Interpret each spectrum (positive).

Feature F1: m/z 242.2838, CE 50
strong (>30%): 242.2840 [C16H36N+ (precursor)]
medium (5-30%): 57.0697 [C4H9+ (C12H27N lost)] 74.0964 [C4H12N+ (C12H24 lost)]
weak (<5%): 64.9652 97.0636 137.0842
Ion formula C16H36N+; adduct and structure open. Likely class: Organonitrogen compounds. Retention time: 0.9 min.

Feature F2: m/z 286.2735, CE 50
strong (>30%): 57.0698 [C4H9+] 86.0599 [C4H8NO+] 268.2634 [C17H34NO+ (H2O lost)] 286.2735 [C17H36NO2+ (precursor)]
medium (5-30%): 58.0650 [C3H8N+] 71.0855 [C5H11+] 76.0758 [C3H10NO+] 85.1012 [C6H13+] 100.0753 [C5H10NO+ (C12H26O lost)] 104.1070 [C5H14NO+ (C12H22O lost)]
weak (<5%): 56.0494 70.0652 104.0708 [C4H10NO2+ (C13H26 lost)] 268.2266
C17H36NO2+; most likely C17H35NO2 as [M+H]+. No structure assigned. Retention time: 0.9 min.

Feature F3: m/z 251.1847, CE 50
strong (>30%): 59.0490 [C3H7O+ (C9H20O4 lost)]
weak (<5%): 56.9427 57.0335 [C3H5O+ (C9H22O4 lost)] 93.9635
Ion formula C12H27O5+; adduct and structure open. Likely class: Organooxygen compounds. Possibly formed in the source. Retention time: 0.9 min.

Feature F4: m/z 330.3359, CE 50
strong (>30%): 57.0698 [C4H9+] 87.0440 [C4H7O2+] 88.0755 [C4H10NO+] 270.2792 [C17H36NO+ (C3H8O lost)]
medium (5-30%): 58.0650 [C3H8N+] 70.0652 [C4H8N+] 71.0856 [C5H11+] 85.1014 [C6H13+] 106.0864 [C4H12NO2+] 186.8907 330.3315
weak (<5%): 74.0602 [C3H8NO+] 92.1269 192.1259
Ion formula C20H44NO2+; adduct and structure open. Retention time: 0.9 min.
Candidates, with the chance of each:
- 2-[hexadecyl(2-hydroxyethyl)amino]ethanol, CCCCCCCCCCCCCCCCN(CCO)CCO as [M+H]+ 0.36
- eicosanoate, CCCCCCCCCCCCCCCCCCCC(=O)O as [M+NH4]+ 0.04
- something else 0.60

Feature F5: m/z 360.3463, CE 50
strong (>30%): 88.0756 [C4H10NO+] 298.3099 [C19H40NO+ (C2H6O2 lost)] 360.3462 [C21H46NO3+ (precursor)]
medium (5-30%): 57.0698 [C4H9+] 70.0651 [C4H8N+] 71.0855 [C5H11+] 102.0911 [C5H12NO+] 114.0719 324.3055
weak (<5%): 58.0651 [C3H8N+] 85.1012 [C6H13+] 91.0546 106.0863 [C4H12NO2+] 342.3356 [C21H44NO2+ (H2O lost)]
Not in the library, but it fragments like 2,2'-(Tetradecylimino)diethanol (CCCCCCCCCCCCCCN(CCO)CCO) offset by +58.0419 = +C3H6O. (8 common, 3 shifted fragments) Likely C21H45NO3, observed as [M+H]+. The formula is firmer than the structure. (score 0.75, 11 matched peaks). Retention time: 0.9 min.

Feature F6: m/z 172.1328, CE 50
strong (>30%): 67.0543 [C5H7+ (C4H11NO2 lost)] 109.1009 [C8H13+ (CH5NO2 lost)]
medium (5-30%): 57.0700 [C4H9+ (C5H9NO2 lost)] 59.9968
Ion formula C9H18NO2+; adduct and structure open. Retention time: 0.9 min.

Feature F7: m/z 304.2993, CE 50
strong (>30%): 58.0650 [C3H8N+] 91.0541 [C7H7+] 304.2996 [C21H38N+ (precursor)]
medium (5-30%): 212.2373 [C14H30N+ (C7H8 lost)]
weak (<5%): 78.9200 83.9158 122.8546 273.7399
Ion formula C21H38N+; adduct and structure open. Likely class: Benzene and substituted derivatives. Retention time: 0.9 min.

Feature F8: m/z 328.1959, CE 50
strong (>30%): 57.0700 [C4H9+] 73.0284 [C3H5O2+] 87.0440 [C4H7O2+] 89.0600 [C4H9O2+] 131.0701 [C6H11O3+ (C7H19NO5 lost)] 272.2947
Tentative composition C13H30NO8+. Possibly formed in the source. Retention time: 0.9 min.

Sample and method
MS platform: Thermo Orbitrap Exploris 240
Run details: run type: blank
Data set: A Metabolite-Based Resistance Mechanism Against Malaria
